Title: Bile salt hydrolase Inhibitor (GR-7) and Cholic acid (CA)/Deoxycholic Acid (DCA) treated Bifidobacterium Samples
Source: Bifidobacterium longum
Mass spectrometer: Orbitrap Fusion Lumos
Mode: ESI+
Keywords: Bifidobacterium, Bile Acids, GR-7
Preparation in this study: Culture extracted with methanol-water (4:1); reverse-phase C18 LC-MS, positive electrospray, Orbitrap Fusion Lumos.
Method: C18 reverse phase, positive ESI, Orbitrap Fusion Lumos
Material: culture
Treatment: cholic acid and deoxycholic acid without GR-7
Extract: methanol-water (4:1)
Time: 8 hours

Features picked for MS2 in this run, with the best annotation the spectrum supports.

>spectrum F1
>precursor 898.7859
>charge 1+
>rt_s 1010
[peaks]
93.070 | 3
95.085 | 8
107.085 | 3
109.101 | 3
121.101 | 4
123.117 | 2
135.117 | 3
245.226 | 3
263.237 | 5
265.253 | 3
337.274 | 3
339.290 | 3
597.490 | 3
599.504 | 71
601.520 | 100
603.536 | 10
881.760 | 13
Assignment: Level 3: TG 54:5 | C57H100O6 | [M+NH4]+. Sum composition; the individual chains are not resolved.
Peak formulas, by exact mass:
- 881.760: C57H101O6+ (loss of NH3)
- 601.520: C39H69O4+
- 599.504: C39H67O4+
- 263.237: C18H31O+
- 95.085: C7H11+

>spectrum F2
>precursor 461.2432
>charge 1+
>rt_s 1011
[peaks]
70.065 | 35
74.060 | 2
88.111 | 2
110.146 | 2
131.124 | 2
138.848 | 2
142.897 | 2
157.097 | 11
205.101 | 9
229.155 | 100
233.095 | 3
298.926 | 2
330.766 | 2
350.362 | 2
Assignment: Ion formula C20H37N4O6S+; adduct and structure open. Likely class: Carboxylic acids and derivatives.
Peak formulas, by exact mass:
- 229.155: C11H21N2O3+
- 157.097: C7H13N2O2+
- 70.065: C4H8N+

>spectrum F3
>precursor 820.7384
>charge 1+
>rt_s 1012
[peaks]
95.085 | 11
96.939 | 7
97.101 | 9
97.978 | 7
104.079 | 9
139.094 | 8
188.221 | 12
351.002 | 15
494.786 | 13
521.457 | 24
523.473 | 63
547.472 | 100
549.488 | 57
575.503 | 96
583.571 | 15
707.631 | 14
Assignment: triacylglycerol; TG 48:2; C51H94O6; [M+NH4]+.
Peak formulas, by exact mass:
- 575.503: C37H67O4+
- 549.488: C35H65O4+
- 547.472: C35H63O4+
- 523.473: C33H63O4+
- 521.457: C33H61O4+
- 97.101: C7H13+
- 95.085: C7H11+

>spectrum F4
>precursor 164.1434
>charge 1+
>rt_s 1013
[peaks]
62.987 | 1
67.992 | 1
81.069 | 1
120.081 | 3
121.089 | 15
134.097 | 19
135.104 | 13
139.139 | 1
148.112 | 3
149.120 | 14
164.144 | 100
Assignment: Ion C11H18N+, likely [M+H]+ of C11H17N; structure open.
Peak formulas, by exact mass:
- 164.144: C11H18N+ precursor
- 149.120: C10H15N+•
- 148.112: C10H14N+ (loss of CH4)
- 135.104: C9H13N+•
- 134.097: C9H12N+ (loss of C2H6)
- 121.089: C8H11N+•
- 120.081: C8H10N+ (loss of C3H8)
- 81.069: C6H9+ (loss of C5H9N)

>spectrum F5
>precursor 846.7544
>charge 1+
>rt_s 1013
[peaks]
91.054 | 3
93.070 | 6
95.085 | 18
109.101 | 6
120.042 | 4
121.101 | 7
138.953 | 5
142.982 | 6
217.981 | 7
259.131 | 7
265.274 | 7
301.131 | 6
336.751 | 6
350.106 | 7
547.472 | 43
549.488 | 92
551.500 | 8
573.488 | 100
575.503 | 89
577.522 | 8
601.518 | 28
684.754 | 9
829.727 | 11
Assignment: Lipid: TG 50:3 (C53H96O6, [M+NH4]+).
Peak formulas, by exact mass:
- 829.727: C53H97O6+ (loss of NH3)
- 601.518: C39H69O4+
- 575.503: C37H67O4+
- 573.488: C37H65O4+
- 549.488: C35H65O4+
- 547.472: C35H63O4+
- 121.101: C9H13+
- 109.101: C8H13+
- 95.085: C7H11+
- 93.070: C7H9+

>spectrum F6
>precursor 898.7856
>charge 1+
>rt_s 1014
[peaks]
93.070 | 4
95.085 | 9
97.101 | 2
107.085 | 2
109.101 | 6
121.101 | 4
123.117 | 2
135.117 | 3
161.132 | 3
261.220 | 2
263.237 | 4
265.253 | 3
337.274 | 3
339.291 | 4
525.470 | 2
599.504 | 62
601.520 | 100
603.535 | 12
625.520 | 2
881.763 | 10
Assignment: Level 3: TG 54:5 | C57H100O6 | [M+NH4]+.
Peak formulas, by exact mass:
- 603.535: C39H71O4+
- 601.520: C39H69O4+
- 599.504: C39H67O4+
- 109.101: C8H13+
- 95.085: C7H11+

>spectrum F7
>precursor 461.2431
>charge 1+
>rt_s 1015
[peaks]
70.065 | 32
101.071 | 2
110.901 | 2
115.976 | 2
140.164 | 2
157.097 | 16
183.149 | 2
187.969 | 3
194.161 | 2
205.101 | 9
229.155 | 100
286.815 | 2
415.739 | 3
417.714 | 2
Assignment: Ion formula C20H37N4O6S+; adduct and structure open. Likely class: Carboxylic acids and derivatives.
Peak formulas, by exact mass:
- 229.155: C11H21N2O3+
- 157.097: C7H13N2O2+
- 70.065: C4H8N+

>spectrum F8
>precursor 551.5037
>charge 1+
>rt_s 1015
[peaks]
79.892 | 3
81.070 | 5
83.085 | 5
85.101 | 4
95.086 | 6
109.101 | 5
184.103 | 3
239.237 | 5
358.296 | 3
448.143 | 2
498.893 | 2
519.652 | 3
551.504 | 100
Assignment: Ion formula C35H67O4+; adduct and structure open. Likely class: Glycerolipids.
Peak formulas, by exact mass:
- 551.504: C35H67O4+ precursor
- 239.237: C16H31O+
- 109.101: C8H13+
- 95.086: C7H11+
- 85.101: C6H13+
- 83.085: C6H11+
- 81.070: C6H9+

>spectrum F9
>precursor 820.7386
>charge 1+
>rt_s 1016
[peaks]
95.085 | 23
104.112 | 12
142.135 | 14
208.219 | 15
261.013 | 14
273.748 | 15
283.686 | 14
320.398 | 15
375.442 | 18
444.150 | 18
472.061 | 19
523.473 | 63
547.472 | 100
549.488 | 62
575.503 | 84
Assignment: Level 3: TG 48:2 | C51H94O6 | [M+NH4]+.
Peak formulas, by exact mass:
- 575.503: C37H67O4+
- 549.488: C35H65O4+
- 547.472: C35H63O4+
- 523.473: C33H63O4+
- 95.085: C7H11+

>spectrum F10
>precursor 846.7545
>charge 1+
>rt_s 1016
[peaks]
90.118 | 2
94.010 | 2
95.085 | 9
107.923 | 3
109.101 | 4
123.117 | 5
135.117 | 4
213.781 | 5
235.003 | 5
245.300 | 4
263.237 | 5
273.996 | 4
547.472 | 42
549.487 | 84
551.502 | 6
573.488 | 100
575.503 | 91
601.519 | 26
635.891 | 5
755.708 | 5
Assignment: Lipid: TG 50:3 (C53H96O6, [M+NH4]+). Only the total of carbons and double bonds is known.
Peak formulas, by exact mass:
- 601.519: C39H69O4+
- 575.503: C37H67O4+
- 573.488: C37H65O4+
- 551.502: C35H67O4+
- 549.487: C35H65O4+
- 547.472: C35H63O4+
- 263.237: C18H31O+
- 123.117: C9H15+
- 95.085: C7H11+

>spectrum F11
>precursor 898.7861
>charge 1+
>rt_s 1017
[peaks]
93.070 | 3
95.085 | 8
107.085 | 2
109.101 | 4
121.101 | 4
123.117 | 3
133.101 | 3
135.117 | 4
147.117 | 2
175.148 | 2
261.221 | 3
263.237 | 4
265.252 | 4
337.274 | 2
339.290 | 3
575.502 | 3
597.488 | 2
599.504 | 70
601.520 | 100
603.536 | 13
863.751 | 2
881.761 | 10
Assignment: Lipid: TG 54:5 (C57H100O6, [M+NH4]+).
Peak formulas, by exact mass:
- 603.536: C39H71O4+
- 601.520: C39H69O4+
- 599.504: C39H67O4+
- 263.237: C18H31O+
- 121.101: C9H13+
- 109.101: C8H13+
- 95.085: C7H11+

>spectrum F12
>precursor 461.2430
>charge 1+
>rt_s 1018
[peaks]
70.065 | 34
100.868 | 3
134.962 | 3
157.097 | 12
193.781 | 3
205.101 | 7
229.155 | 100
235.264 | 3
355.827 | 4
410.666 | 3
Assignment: Ion C20H37N4O6S+, likely [M+H]+ of C20H36N4O6S; structure open. Likely class: Carboxylic acids and derivatives.
Peak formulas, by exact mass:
- 229.155: C11H21N2O3+
- 157.097: C7H13N2O2+
- 70.065: C4H8N+
Candidates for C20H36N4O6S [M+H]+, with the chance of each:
- CSCCC(NC(=O)C(N)C(C)O)C(=O)N1CCCC1C(=O)NC(CC(C)C)C(=O)O (in silico): 6%
- CCC(C)C(NC(=O)C1CCCN1C(=O)C(CCSC)NC(=O)C(N)C(C)O)C(=O)O (in silico): 5%
- none of these: 89%

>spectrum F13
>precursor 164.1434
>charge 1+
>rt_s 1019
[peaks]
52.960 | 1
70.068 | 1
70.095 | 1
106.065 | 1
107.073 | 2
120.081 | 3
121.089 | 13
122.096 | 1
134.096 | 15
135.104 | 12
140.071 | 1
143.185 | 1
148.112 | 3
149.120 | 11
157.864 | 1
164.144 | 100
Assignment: Ion C11H18N+, likely [M+H]+ of C11H17N; structure open. Likely class: Pyridines and derivatives.
Peak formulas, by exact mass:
- 164.144: C11H18N+ precursor
- 149.120: C10H15N+•
- 148.112: C10H14N+ (loss of CH4)
- 135.104: C9H13N+•
- 134.096: C9H12N+ (loss of C2H6)
- 122.096: C8H12N+ (loss of C3H6)
- 121.089: C8H11N+•
- 120.081: C8H10N+ (loss of C3H8)
- 107.073: C7H9N+•
- 106.065: C7H8N+ (loss of C4H10)

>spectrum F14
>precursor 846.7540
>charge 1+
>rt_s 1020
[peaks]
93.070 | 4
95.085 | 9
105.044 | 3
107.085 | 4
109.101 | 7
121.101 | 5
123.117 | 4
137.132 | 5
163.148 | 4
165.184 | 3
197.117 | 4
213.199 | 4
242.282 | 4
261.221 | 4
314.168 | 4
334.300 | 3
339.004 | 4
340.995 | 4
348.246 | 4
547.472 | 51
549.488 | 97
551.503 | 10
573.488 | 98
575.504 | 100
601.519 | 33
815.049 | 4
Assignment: Level 3: TG 50:3 | C53H96O6 | [M+NH4]+. Sum composition; the individual chains are not resolved.
Peak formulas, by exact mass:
- 601.519: C39H69O4+
- 575.504: C37H67O4+
- 573.488: C37H65O4+
- 551.503: C35H67O4+
- 549.488: C35H65O4+
- 547.472: C35H63O4+
- 261.221: C18H29O+
- 163.148: C12H19+
- 137.132: C10H17+
- 123.117: C9H15+
- 121.101: C9H13+
- 109.101: C8H13+
- 107.085: C8H11+
- 95.085: C7H11+
- 93.070: C7H9+

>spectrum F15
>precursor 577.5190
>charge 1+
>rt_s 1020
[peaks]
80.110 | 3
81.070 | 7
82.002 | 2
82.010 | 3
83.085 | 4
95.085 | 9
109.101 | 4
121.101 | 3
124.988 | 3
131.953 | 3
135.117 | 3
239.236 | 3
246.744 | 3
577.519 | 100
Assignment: Ion formula C37H69O4+; adduct and structure open. Likely class: Glycerolipids.
Peak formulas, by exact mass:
- 577.519: C37H69O4+ precursor
- 239.236: C16H31O+
- 135.117: C10H15+
- 121.101: C9H13+
- 109.101: C8H13+
- 95.085: C7H11+
- 83.085: C6H11+
- 81.070: C6H9+

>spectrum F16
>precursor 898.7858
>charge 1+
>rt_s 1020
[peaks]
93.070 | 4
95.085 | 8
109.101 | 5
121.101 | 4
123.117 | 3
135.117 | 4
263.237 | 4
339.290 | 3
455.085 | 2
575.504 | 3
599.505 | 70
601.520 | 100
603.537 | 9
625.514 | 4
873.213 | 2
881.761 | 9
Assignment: Level 3: TG 54:5 | C57H100O6 | [M+NH4]+.
Peak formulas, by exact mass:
- 881.761: C57H101O6+ (loss of NH3)
- 601.520: C39H69O4+
- 599.505: C39H67O4+
- 121.101: C9H13+
- 109.101: C8H13+
- 95.085: C7H11+
- 93.070: C7H9+

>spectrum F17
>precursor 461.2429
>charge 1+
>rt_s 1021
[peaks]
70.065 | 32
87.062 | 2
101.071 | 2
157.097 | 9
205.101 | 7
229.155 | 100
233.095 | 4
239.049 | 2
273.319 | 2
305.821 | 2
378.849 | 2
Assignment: Ion formula C20H37N4O6S+; adduct and structure open. Likely class: Carboxylic acids and derivatives.
Peak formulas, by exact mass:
- 229.155: C11H21N2O3+
- 157.097: C7H13N2O2+
- 70.065: C4H8N+

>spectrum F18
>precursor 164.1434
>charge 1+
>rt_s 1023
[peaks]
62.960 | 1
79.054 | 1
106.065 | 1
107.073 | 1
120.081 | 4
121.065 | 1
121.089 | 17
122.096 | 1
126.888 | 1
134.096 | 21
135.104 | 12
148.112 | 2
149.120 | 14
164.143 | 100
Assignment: Ion C11H18N+, likely [M+H]+ of C11H17N; structure open. Likely class: Pyridines and derivatives.
Peak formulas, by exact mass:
- 164.143: C11H18N+ precursor
- 149.120: C10H15N+•
- 148.112: C10H14N+ (loss of CH4)
- 135.104: C9H13N+•
- 134.096: C9H12N+ (loss of C2H6)
- 122.096: C8H12N+ (loss of C3H6)
- 121.089: C8H11N+•
- 120.081: C8H10N+ (loss of C3H8)
- 106.065: C7H8N+ (loss of C4H10)
- 79.054: C6H7+ (loss of C5H11N)

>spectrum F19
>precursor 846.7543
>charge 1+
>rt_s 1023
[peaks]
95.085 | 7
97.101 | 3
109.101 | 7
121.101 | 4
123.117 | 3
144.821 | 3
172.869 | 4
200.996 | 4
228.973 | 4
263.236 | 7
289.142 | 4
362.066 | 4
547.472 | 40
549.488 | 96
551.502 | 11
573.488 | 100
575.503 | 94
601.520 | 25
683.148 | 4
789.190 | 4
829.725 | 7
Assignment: Level 3: TG 50:3 | C53H96O6 | [M+NH4]+.
Peak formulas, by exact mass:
- 829.725: C53H97O6+ (loss of NH3)
- 601.520: C39H69O4+
- 575.503: C37H67O4+
- 573.488: C37H65O4+
- 551.502: C35H67O4+
- 549.488: C35H65O4+
- 547.472: C35H63O4+
- 263.236: C18H31O+
- 121.101: C9H13+
- 109.101: C8H13+
- 95.085: C7H11+

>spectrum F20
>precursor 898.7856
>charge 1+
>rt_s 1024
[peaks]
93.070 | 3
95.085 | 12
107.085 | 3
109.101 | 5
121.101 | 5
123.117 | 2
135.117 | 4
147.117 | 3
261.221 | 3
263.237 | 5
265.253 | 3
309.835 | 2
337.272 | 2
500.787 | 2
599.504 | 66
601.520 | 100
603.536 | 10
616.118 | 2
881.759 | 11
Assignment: [M+NH4]+ of TG 54:5, C57H100O6 (rule-based lipid annotation).
Peak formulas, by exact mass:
- 881.759: C57H101O6+ (loss of NH3)
- 603.536: C39H71O4+
- 601.520: C39H69O4+
- 599.504: C39H67O4+
- 263.237: C18H31O+
- 135.117: C10H15+
- 121.101: C9H13+
- 109.101: C8H13+
- 95.085: C7H11+

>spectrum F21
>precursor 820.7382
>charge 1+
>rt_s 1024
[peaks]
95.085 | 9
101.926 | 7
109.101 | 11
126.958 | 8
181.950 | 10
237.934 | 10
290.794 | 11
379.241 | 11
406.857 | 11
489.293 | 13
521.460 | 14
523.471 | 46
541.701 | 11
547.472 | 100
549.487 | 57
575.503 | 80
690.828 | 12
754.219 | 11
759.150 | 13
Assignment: [M+NH4]+ of TG 48:2, C51H94O6 (rule-based lipid annotation).
Peak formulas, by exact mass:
- 575.503: C37H67O4+
- 549.487: C35H65O4+
- 547.472: C35H63O4+
- 523.471: C33H63O4+
- 109.101: C8H13+
- 95.085: C7H11+

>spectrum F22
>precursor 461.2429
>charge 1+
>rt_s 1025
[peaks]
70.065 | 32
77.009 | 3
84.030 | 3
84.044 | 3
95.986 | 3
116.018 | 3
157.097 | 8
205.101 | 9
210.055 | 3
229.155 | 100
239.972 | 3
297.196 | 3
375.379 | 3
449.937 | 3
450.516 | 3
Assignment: Ion C20H37N4O6S+, likely [M+H]+ of C20H36N4O6S; structure open. Likely class: Carboxylic acids and derivatives.
Peak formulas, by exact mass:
- 229.155: C11H21N2O3+
- 157.097: C7H13N2O2+
- 70.065: C4H8N+
Candidates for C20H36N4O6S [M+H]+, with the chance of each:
- CSCCC(NC(=O)C(N)C(C)O)C(=O)N1CCCC1C(=O)NC(CC(C)C)C(=O)O (in silico): 6%
- CCC(C)C(NC(=O)C1CCCN1C(=O)C(CCSC)NC(=O)C(N)C(C)O)C(=O)O (in silico): 5%
- none of these: 89%
